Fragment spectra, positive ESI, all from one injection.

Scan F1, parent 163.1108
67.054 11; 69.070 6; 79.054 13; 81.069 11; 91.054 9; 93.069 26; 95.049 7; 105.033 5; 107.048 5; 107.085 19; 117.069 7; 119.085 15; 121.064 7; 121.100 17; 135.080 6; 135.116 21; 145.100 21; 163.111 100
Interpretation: Level 3: related to the [M+H-H2O]+ ion of 3-(2-methylpropyl)-3a,4,5,6-tetrahydro-2-benzofuran-1(3h)-one, CC(C)CC1OC(=O)C2=CCCCC21, with -CH2 (-14.0157 Da). (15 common, 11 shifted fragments) Ion formula C11H15O+. The formula is firmer than the structure. Elutes at 8.3 min.
Peaks:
163.111: C11H15O+ precursor
145.100: C11H13+ (loss of H2O)
135.116: C10H15+ (loss of CO)
135.080: C9H11O+ (loss of C2H4)
121.064: C8H9O+ (loss of C3H6)
119.085: C9H11+ (loss of C2H4O)
117.069: C9H9+ (loss of C2H6O)
107.085: C8H11+ (loss of C3H4O)
107.048: C7H7O+ (loss of C4H8)
95.049: C6H7O+ (loss of C5H8)
93.069: C7H9+ (loss of C4H6O)
91.054: C7H7+ (loss of C4H8O)
81.069: C6H9+ (loss of C5H6O)
79.054: C6H7+ (loss of C5H8O)
69.070: C5H9+ (loss of C6H6O)
67.054: C5H7+ (loss of C6H8O)

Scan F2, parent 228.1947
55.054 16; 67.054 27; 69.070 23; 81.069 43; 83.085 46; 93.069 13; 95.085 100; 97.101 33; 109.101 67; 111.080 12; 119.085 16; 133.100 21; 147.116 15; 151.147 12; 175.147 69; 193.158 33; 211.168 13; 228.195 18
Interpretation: Ion formula C13H26NO2+; adduct and structure open. (p = 1.00). Elutes at 8.2 min.
Peaks:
228.195: C13H26NO2+ precursor
211.168: C13H23O2+ (loss of NH3)
193.158: C13H21O+ (loss of H2O + NH3)
175.147: C13H19+ (loss of 2 H2O + NH3)
151.147: C11H19+ (loss of C2H7NO2)
147.116: C11H15+ (loss of C2H11NO2)
133.100: C10H13+ (loss of C3H13NO2)
119.085: C9H11+
111.080: C7H11O+
109.101: C8H13+
97.101: C7H13+
95.085: C7H11+
93.069: C7H9+
83.085: C6H11+
81.069: C6H9+
69.070: C5H9+
67.054: C5H7+
55.054: C4H7+

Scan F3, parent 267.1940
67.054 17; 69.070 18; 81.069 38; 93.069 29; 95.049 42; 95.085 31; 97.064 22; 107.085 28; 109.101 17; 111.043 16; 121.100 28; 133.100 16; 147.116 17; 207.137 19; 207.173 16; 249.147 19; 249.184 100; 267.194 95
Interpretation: Ion formula C16H27O3+; adduct and structure open. (p = 1.00). Elutes at 8.3 min.
Peaks:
267.194: C16H27O3+ precursor
249.184: C16H25O2+ (loss of H2O)
207.173: C14H23O+ (loss of C2H4O2)
207.137: C13H19O2+ (loss of C3H8O)
147.116: C11H15+
133.100: C10H13+
111.043: C6H7O2+
109.101: C8H13+
107.085: C8H11+
97.064: C6H9O+
95.085: C7H11+
95.049: C6H7O+
93.069: C7H9+
81.069: C6H9+
69.070: C5H9+
67.054: C5H7+

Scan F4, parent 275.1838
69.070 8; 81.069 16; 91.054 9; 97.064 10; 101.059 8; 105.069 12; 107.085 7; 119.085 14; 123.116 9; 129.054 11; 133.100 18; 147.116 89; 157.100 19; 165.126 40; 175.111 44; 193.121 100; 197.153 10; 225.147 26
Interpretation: Ion C14H27O5+, likely [M+H]+ of C14H26O5; structure open. (p = 1.00). Elutes at 8.2 min.
Possible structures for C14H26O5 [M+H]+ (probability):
dimethyl 3-hydroxydodecanedioate, COC(=O)CCCCCCCCC(O)CC(=O)OC 0.11
none of these 0.89
Peaks:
225.147: C13H21O3+ (loss of CH6O2)
197.153: C12H21O2+ (loss of C2H6O3)
193.121: C12H17O2+ (loss of C2H10O3)
175.111: C12H15O+
165.126: C11H17O+
157.100: C12H13+
147.116: C11H15+
133.100: C10H13+
129.054: C6H9O3+
123.116: C9H15+
119.085: C9H11+
107.085: C8H11+
105.069: C8H9+
101.059: C5H9O2+
97.064: C6H9O+
91.054: C7H7+
81.069: C6H9+
69.070: C5H9+

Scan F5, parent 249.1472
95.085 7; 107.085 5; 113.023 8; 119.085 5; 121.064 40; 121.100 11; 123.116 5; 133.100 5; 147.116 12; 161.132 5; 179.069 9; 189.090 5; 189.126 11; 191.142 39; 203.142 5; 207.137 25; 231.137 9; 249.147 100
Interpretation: Ion formula C15H21O3+; adduct and structure open. (p = 1.00). Elutes at 8.1 min.
Peaks:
249.147: C15H21O3+ precursor
231.137: C15H19O2+ (loss of H2O)
207.137: C13H19O2+ (loss of C2H2O)
203.142: C14H19O+ (loss of CH2O2)
191.142: C13H19O+ (loss of C2H2O2)
189.126: C13H17O+ (loss of C2H4O2)
189.090: C12H13O2+ (loss of C3H8O)
179.069: C10H11O3+ (loss of C5H10)
161.132: C12H17+ (loss of C3H4O3)
147.116: C11H15+
133.100: C10H13+
123.116: C9H15+
121.064: C8H9O+
119.085: C9H11+
113.023: C5H5O3+
107.085: C8H11+
95.085: C7H11+

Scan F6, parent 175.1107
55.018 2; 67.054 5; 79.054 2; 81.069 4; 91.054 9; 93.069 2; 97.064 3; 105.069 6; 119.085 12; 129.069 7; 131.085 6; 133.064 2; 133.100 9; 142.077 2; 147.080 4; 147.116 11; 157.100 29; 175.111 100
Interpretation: Ion formula C12H15O+; adduct and structure open. May be an in-source fragment. (p = 1.00). Elutes at 8.1 min.
Peaks:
175.111: C12H15O+ precursor
157.100: C12H13+ (loss of H2O)
147.116: C11H15+ (loss of CO)
147.080: C10H11O+ (loss of C2H4)
133.100: C10H13+ (loss of C2H2O)
133.064: C9H9O+ (loss of C3H6)
131.085: C10H11+ (loss of C2H4O)
129.069: C10H9+ (loss of C2H6O)
119.085: C9H11+ (loss of C3H4O)
105.069: C8H9+ (loss of C4H6O)
97.064: C6H9O+ (loss of C6H6)
93.069: C7H9+ (loss of C5H6O)
91.054: C7H7+ (loss of C5H8O)
81.069: C6H9+ (loss of C6H6O)
79.054: C6H7+ (loss of C6H8O)
67.054: C5H7+
55.018: C3H3O+

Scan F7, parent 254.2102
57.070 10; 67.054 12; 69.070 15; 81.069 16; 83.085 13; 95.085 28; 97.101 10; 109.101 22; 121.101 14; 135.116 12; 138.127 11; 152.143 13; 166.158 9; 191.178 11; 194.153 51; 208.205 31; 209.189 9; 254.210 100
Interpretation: Ion formula C15H28NO2+; adduct and structure open. (p = 0.97). Elutes at 8.3 min.
Peaks:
254.210: C15H28NO2+ precursor
209.189: C14H25O+ (loss of CH3NO)
208.205: C14H26N+ (loss of CH2O2)
194.153: C12H20NO+ (loss of C3H8O)
191.178: C14H23+ (loss of CH5NO2)
166.158: C11H20N+ (loss of C4H8O2)
152.143: C10H18N+
138.127: C9H16N+
135.116: C10H15+
109.101: C8H13+
97.101: C7H13+
95.085: C7H11+
83.085: C6H11+
81.069: C6H9+
69.070: C5H9+
67.054: C5H7+
57.070: C4H9+

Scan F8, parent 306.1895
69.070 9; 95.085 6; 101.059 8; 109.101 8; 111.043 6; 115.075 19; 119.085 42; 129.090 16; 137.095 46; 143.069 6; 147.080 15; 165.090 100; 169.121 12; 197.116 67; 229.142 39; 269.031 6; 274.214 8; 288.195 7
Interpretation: Ion C14H28NO6+, likely [M+NH4]+ of C14H24O6; structure open. (p = 0.99). Elutes at 8.1 min.
Peaks:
229.142: C12H21O4+ (loss of C2H7NO2)
197.116: C11H17O3+
169.121: C10H17O2+
165.090: C10H13O2+
147.080: C10H11O+
143.069: C7H11O3+
137.095: C9H13O+
129.090: C7H13O2+
119.085: C9H11+
115.075: C6H11O2+
111.043: C6H7O2+
109.101: C8H13+
101.059: C5H9O2+
95.085: C7H11+
69.070: C5H9+

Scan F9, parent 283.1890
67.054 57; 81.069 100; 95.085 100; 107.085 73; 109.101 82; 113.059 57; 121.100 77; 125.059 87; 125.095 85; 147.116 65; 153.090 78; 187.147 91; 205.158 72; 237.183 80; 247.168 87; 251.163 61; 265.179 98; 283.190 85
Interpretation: Ion formula C16H27O4+; adduct and structure open. (p = 0.99). Elutes at 8.2 min.
Peaks:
283.190: C16H27O4+ precursor
265.179: C16H25O3+ (loss of H2O)
251.163: C15H23O3+ (loss of CH4O)
247.168: C16H23O2+ (loss of 2 H2O)
237.183: C15H25O2+ (loss of CH2O2)
205.158: C14H21O+ (loss of C2H6O3)
187.147: C14H19+ (loss of C2H8O4)
153.090: C9H13O2+
147.116: C11H15+
125.095: C8H13O+
125.059: C7H9O2+
113.059: C6H9O2+
109.101: C8H13+
107.085: C8H11+
95.085: C7H11+
81.069: C6H9+
67.054: C5H7+

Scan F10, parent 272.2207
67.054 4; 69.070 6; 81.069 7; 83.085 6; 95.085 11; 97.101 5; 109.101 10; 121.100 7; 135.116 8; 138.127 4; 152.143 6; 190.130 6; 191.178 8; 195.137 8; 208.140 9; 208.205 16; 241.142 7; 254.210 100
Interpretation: Ion C15H30NO3+, likely [M+H]+ of C15H29NO3; structure open. (p = 0.95). Elutes at 8.2 min.
Possible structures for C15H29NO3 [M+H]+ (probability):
15-amino-15-oxopentadecanoic acid, NC(=O)CCCCCCCCCCCCCC(=O)O (in silico) 0.16
none of these 0.84
Peaks:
254.210: C15H28NO2+ (loss of H2O)
208.205: C14H26N+ (loss of CH2O2 + H2O)
195.137: C12H19O2+ (loss of C3H11NO)
191.178: C14H23+ (loss of CH7NO3)
152.143: C10H18N+
138.127: C9H16N+
135.116: C10H15+
109.101: C8H13+
97.101: C7H13+
95.085: C7H11+
83.085: C6H11+
81.069: C6H9+
69.070: C5H9+
67.054: C5H7+

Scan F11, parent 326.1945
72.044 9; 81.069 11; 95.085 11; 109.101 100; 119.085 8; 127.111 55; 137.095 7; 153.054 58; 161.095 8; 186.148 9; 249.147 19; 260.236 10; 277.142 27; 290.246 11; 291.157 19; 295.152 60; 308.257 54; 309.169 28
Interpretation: Ion formula C17H28NO5+; adduct and structure open. (p = 0.98). Elutes at 8.3 min.
Peaks:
309.169: C17H25O5+ (loss of NH3)
295.152: C16H23O5+ (loss of CH5N)
291.157: C17H23O4+ (loss of H2O + NH3)
277.142: C16H21O4+ (loss of CH7NO)
249.147: C15H21O3+ (loss of C2H7NO2)
186.148: C10H20NO2+
161.095: C11H13O+
153.054: C8H9O3+
137.095: C9H13O+
127.111: C8H15O+
119.085: C9H11+
109.101: C8H13+
95.085: C7H11+
81.069: C6H9+

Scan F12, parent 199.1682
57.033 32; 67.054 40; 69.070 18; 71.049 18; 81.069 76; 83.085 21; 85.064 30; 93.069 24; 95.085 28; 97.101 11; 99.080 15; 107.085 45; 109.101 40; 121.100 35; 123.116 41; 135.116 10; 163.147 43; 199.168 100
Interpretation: Ion formula C12H23O2+; adduct and structure open. (p = 1.00). Elutes at 8.1 min.
Peaks:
199.168: C12H23O2+ precursor
163.147: C12H19+ (loss of 2 H2O)
135.116: C10H15+ (loss of C2H8O2)
123.116: C9H15+ (loss of C3H8O2)
109.101: C8H13+ (loss of C4H10O2)
107.085: C8H11+ (loss of C4H12O2)
99.080: C6H11O+
97.101: C7H13+
95.085: C7H11+
93.069: C7H9+
85.064: C5H9O+
83.085: C6H11+
81.069: C6H9+
71.049: C4H7O+
69.070: C5H9+
67.054: C5H7+
57.033: C3H5O+

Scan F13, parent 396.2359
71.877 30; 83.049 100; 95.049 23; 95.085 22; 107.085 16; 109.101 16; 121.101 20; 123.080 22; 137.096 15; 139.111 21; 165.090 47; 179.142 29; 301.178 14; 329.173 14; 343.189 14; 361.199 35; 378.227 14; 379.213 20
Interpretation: Ion formula C21H34NO6+; adduct and structure open. (p = 1.00). Elutes at 8.1 min.
Peaks:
361.199: C21H29O5+ (loss of H2O + NH3)
343.189: C21H27O4+ (loss of 2 H2O + NH3)
329.173: C20H25O4+ (loss of CH9NO2)
301.178: C19H25O3+ (loss of C2H9NO3)
179.142: C12H19O+
165.090: C10H13O2+
139.111: C9H15O+
137.096: C9H13O+
123.080: C8H11O+
109.101: C8H13+
107.085: C8H11+
95.085: C7H11+
95.049: C6H7O+
83.049: C5H7O+

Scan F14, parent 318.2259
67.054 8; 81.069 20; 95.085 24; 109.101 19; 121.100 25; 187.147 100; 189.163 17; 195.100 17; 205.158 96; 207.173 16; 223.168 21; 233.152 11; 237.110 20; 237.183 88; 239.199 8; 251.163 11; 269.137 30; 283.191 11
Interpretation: Ion C16H32NO5+, likely [M+NH4]+ of C16H28O5; structure open. (p = 0.98). Elutes at 8.3 min.
Peaks:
251.163: C15H23O3+ (loss of CH9NO2)
239.199: C15H27O2+ (loss of CH5NO3)
237.183: C15H25O2+ (loss of CH7NO3)
233.152: C15H21O2+ (loss of CH11NO3)
223.168: C14H23O2+ (loss of C2H9NO3)
207.173: C14H23O+
205.158: C14H21O+
189.163: C14H21+
187.147: C14H19+
109.101: C8H13+
95.085: C7H11+
81.069: C6H9+
67.054: C5H7+

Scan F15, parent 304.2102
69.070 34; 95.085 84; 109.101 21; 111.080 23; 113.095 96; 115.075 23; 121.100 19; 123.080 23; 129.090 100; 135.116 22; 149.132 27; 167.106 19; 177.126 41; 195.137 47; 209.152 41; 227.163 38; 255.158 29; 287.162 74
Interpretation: Ion C15H30NO5+, likely [M+NH4]+ of C15H26O5; structure open. (p = 0.94). Elutes at 8.2 min.
Peaks:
255.158: C14H23O4+ (loss of CH7NO)
227.163: C13H23O3+ (loss of C2H7NO2)
209.152: C13H21O2+ (loss of C2H9NO3)
195.137: C12H19O2+
177.126: C12H17O+
167.106: C10H15O2+
149.132: C11H17+
135.116: C10H15+
129.090: C7H13O2+
123.080: C8H11O+
115.075: C6H11O2+
113.095: C7H13O+
111.080: C7H11O+
109.101: C8H13+
95.085: C7H11+
69.070: C5H9+

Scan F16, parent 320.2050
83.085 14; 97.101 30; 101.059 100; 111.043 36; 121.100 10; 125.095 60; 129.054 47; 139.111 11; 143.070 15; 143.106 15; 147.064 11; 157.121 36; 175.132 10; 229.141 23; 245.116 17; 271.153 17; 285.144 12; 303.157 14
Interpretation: Ion C15H30NO6+, likely [M+NH4]+ of C15H26O6; structure open. (p = 1.00). Elutes at 8.1 min.
Peaks:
271.153: C14H23O5+ (loss of CH7NO)
229.141: C12H21O4+ (loss of C3H9NO2)
175.132: C9H19O3+
157.121: C9H17O2+
147.064: C6H11O4+
143.106: C8H15O2+
143.070: C7H11O3+
139.111: C9H15O+
129.054: C6H9O3+
125.095: C8H13O+
111.043: C6H7O2+
101.059: C5H9O2+
97.101: C7H13+
83.085: C6H11+

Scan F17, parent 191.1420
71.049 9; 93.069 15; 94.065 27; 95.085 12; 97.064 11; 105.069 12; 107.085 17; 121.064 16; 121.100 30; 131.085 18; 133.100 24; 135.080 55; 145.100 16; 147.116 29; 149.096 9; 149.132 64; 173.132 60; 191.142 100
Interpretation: Ion formula C13H19O+; adduct and structure open. (p = 1.00). Elutes at 8.1 min.
Peaks:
191.142: C13H19O+ precursor
173.132: C13H17+ (loss of H2O)
149.132: C11H17+ (loss of C2H2O)
149.096: C10H13O+ (loss of C3H6)
147.116: C11H15+ (loss of C2H4O)
145.100: C11H13+ (loss of C2H6O)
135.080: C9H11O+ (loss of C4H8)
133.100: C10H13+ (loss of C3H6O)
131.085: C10H11+ (loss of C3H8O)
121.064: C8H9O+ (loss of C5H10)
107.085: C8H11+ (loss of C5H8O)
105.069: C8H9+ (loss of C5H10O)
97.064: C6H9O+ (loss of C7H10)
95.085: C7H11+ (loss of C6H8O)
93.069: C7H9+ (loss of C6H10O)
71.049: C4H7O+

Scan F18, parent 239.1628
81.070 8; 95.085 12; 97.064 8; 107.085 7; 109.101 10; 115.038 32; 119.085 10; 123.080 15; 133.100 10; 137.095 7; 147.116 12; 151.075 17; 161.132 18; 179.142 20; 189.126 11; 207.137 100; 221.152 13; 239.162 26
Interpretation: Level 3: related to the [M+H]+ ion of Methyl jasmonate, CCC=CCC1C(=O)CCC1CC(=O)OC, with +CH2 (+14.0157 Da). (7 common, 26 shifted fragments) Formula C14H22O3, [M+H]+. Probably one more CH2 (methylated form or homolog); the site is not known. The formula is firmer than the structure. Elutes at 8.2 min.
Peaks:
239.162: C14H23O3+ precursor
221.152: C14H21O2+ (loss of H2O)
207.137: C13H19O2+ (loss of CH4O)
189.126: C13H17O+ (loss of CH6O2)
179.142: C12H19O+ (loss of C2H4O2)
161.132: C12H17+ (loss of C2H6O3)
151.075: C9H11O2+ (loss of C5H12O)
147.116: C11H15+ (loss of C3H8O3)
137.095: C9H13O+
133.100: C10H13+
123.080: C8H11O+
119.085: C9H11+
109.101: C8H13+
107.085: C8H11+
97.064: C6H9O+
95.085: C7H11+
81.070: C6H9+

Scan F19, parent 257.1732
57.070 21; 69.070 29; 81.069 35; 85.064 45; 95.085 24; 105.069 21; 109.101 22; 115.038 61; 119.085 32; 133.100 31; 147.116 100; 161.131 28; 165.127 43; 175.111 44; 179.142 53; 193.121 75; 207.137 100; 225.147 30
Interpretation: Ion formula C14H25O4+; adduct and structure open. May be an in-source fragment. (p = 1.00). Elutes at 8.2 min.
Peaks:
225.147: C13H21O3+ (loss of CH4O)
207.137: C13H19O2+ (loss of CH6O2)
193.121: C12H17O2+ (loss of C2H8O2)
179.142: C12H19O+ (loss of C2H6O3)
175.111: C12H15O+ (loss of C2H10O3)
165.127: C11H17O+ (loss of C3H8O3)
161.131: C12H17+ (loss of C2H8O4)
147.116: C11H15+
133.100: C10H13+
119.085: C9H11+
115.038: C5H7O3+
109.101: C8H13+
105.069: C8H9+
95.085: C7H11+
85.064: C5H9O+
81.069: C6H9+
69.070: C5H9+
57.070: C4H9+

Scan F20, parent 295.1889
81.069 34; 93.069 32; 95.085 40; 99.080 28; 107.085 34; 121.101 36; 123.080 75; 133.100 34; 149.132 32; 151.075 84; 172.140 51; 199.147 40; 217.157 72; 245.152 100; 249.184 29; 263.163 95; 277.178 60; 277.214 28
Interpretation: Ion C17H27O4+, likely [M+H]+ of C17H26O4; structure open. (p = 0.91). Elutes at 8.1 min.
Peaks:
277.178: C17H25O3+ (loss of H2O)
263.163: C16H23O3+ (loss of CH4O)
249.184: C16H25O2+ (loss of CH2O2)
245.152: C16H21O2+ (loss of CH6O2)
217.157: C15H21O+ (loss of C2H6O3)
199.147: C15H19+ (loss of C2H8O4)
151.075: C9H11O2+
149.132: C11H17+
133.100: C10H13+
123.080: C8H11O+
107.085: C8H11+
99.080: C6H11O+
95.085: C7H11+
93.069: C7H9+
81.069: C6H9+

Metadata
Source given for the study: environmental samples
Material: algae extract 45% in marine DOM
Extract: PPL solid-phase extraction
Method: laboratory 30
Project: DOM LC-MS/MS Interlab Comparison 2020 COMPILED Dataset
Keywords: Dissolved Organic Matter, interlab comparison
